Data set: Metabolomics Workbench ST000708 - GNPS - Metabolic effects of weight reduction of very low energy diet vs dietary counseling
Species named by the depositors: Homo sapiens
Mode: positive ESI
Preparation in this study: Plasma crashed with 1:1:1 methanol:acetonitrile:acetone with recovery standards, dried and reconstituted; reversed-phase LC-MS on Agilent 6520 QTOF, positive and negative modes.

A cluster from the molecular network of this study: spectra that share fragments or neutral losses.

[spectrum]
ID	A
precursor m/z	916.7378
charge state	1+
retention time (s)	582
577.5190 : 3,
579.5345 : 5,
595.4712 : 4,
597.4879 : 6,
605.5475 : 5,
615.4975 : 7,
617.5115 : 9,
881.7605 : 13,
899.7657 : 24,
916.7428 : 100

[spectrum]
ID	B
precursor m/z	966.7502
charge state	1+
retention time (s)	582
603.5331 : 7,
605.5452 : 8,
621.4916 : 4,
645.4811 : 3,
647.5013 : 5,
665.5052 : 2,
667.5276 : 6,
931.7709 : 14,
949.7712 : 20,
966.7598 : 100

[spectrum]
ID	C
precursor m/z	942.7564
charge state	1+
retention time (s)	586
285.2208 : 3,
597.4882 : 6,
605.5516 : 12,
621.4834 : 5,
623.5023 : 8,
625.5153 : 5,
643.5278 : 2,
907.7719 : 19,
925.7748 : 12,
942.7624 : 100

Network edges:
B = A +C4H2 (50.0124)
B = C +C2 (23.9938)

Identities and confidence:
B: [M+NH4]+ of TG 60:13, C63H96O6 (rule-based lipid annotation). Sum composition; the individual chains are not resolved.
A: triacylglycerol; TG 56:10; C59H94O6; [M+NH4]+.
C: Fragments: 625.5153 C41H69O4+, 623.5023 C41H67O4+, 621.4834 C41H65O4+, 605.5516 C39H73O4+, 597.4882 C39H65O4+, 285.2208 C20H29O+. triacylglycerol; TG 58:11; C61H96O6; [M+NH4]+.
